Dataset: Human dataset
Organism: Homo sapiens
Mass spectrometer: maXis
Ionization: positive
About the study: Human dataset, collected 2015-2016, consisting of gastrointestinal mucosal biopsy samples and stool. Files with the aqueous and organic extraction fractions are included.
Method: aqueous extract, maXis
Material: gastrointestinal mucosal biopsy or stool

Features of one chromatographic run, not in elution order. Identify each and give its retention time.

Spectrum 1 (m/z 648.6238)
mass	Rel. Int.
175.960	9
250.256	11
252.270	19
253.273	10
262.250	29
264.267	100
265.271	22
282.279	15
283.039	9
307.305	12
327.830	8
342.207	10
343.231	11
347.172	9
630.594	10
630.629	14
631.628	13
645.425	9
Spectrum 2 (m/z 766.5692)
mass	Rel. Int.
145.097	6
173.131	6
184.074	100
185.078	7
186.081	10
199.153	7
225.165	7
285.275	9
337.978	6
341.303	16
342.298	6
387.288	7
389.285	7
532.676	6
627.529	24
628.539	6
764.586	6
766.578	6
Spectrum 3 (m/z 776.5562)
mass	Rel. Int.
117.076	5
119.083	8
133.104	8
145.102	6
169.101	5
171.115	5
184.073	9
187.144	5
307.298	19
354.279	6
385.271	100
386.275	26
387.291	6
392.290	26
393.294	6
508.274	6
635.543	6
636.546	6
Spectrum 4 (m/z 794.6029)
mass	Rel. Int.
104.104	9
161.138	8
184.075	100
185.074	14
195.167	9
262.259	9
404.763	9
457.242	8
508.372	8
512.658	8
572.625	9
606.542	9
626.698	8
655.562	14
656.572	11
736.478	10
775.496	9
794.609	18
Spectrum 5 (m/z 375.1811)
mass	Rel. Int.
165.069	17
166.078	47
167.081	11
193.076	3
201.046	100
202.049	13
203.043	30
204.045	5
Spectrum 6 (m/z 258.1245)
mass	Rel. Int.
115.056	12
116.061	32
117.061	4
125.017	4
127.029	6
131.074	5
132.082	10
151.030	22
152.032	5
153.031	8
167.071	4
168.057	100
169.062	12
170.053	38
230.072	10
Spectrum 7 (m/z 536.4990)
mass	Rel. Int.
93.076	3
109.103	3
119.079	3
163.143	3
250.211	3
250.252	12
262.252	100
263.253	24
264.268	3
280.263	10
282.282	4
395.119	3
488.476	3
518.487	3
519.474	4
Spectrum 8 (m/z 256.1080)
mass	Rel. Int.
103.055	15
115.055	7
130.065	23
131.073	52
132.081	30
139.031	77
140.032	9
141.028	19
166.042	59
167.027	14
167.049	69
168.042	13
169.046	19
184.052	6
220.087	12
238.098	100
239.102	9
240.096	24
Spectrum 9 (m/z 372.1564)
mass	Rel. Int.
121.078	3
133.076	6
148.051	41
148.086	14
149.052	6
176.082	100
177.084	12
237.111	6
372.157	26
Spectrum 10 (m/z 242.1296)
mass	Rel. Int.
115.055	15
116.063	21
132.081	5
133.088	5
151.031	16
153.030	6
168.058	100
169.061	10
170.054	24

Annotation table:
1 (648.6238): Fragments are those of a ceramide. Mass fits Cer 18:1;O2/24:1, C42H81NO3, as [M+H]+. Double-bond positions are not determined. tR 14.9 min.
Assigned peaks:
  250.256 C17H32N+
  252.270 C17H34N+
  282.279 C18H36NO+
2 (766.5692): Level 3: PC O-36:5 | C44H80NO7P | [M+H]+. tR 13.5 min.
Assigned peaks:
  184.074 C5H15NO4P+
  225.165 C17H21+
  341.303 C21H41O3+
  387.288 C25H39O3+
  766.578 precursor
3 (776.5562): Ion formula C45H79NO7P+; adduct and structure open. Class: Glycerophospholipids. Estimated probability 0.98. tR 13.6 min.
Assigned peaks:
  145.102 C11H13+
  169.101 C13H13+
  184.073 C5H15NO4P+
  385.271 C18H42O6P+
  387.291 C25H39O3+
  635.543 C43H71O3+
  636.546 C39H75NO3P+
4 (794.6029): ether phosphatidylcholine; PC O-38:5; C46H84NO7P; [M+H]+. tR 13.9 min.
Assigned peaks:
  656.572 C39H79NO4P+
  794.609 precursor
5 (375.1811): C21H27ClN2O2, seen as [M+H]+. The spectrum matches Hydroxyzine, OCCOCCN1CCN(C(c2ccccc2)c2ccc(Cl)cc2)CC1 (MSI level 2). tR 5.9 min.
6 (258.1245): Ion C13H21ClNO2+, likely [M+H]+ of C13H20ClNO2; structure open. Class: Benzene and substituted derivatives. Estimated probability 0.92. tR 3.8 min.
Assigned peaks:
  115.056 C9H7+
  125.017 C7H6Cl+
  132.082 C9H10N+
  168.057 C9H11ClN+ (C4H10O2 lost)
Structure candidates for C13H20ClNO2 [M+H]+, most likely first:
  0.39 CC(NC(C)(C)CO)C(O)c1cccc(Cl)c1
  0.61 something else
7 (536.4990): Ion C34H66NO3+, likely [M+H]+ of C34H65NO3; structure open. Estimated probability 0.95. tR 13.4 min.
Assigned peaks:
  250.252 C17H32N+
  262.252 C18H32N+
  280.263 C18H34NO+
  282.282 C18H36NO+
8 (256.1080): Formula C13H18ClNO2, ion [M+H]+. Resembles Radafaxine (CC1NC(C)(C)COC1(O)c1cccc(Cl)c1) but not peak for peak; possibly an isomer. Belongs to Organoheterocyclic compounds > Oxazinanes. tR 3.5 min.
Assigned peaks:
  103.055 C8H7+
  115.055 C9H7+
  130.065 C9H8N+
  132.081 C9H10N+
  139.031 C8H8Cl+
  166.042 C9H9ClN+ (C4H10O2 lost)
  167.027 C9H8ClO+ (C4H11NO lost)
  184.052 C9H11ClNO+ (C4H8O lost)
  238.098 C13H17ClNO+ (H2O lost)
9 (372.1564): [M+H]+, C19H22ClN5O, c1cccc2nn(CCCN3CCN(c4cccc(Cl)c4)CC3)c(=O)n12, Trazodone [level 2]. tR 4.6 min.
Assigned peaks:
  133.076 C8H9N2+
  148.051 C7H6N3O+ (piece *Cn1nc2ccccn2c1=O)
  176.082 C9H10N3O+ (piece *CCCn1nc2ccccn2c1=O)
  372.157 precursor
10 (242.1296): C13H20ClNO, seen as [M+H]+; assigned to threo-Dihydrobupropion, CC(NC(C)(C)C)C(O)c1cccc(Cl)c1. Class: Benzene and substituted derivatives. Estimated probability 0.92. tR 4.3 min.
Assigned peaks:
  115.055 C9H7+
  132.081 C9H10N+
  168.058 C9H11ClN+ (C4H10O lost)
Structure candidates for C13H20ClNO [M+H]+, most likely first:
  0.92 threo-Dihydrobupropion, CC(NC(C)(C)C)C(O)c1cccc(Cl)c1
  0.08 something else
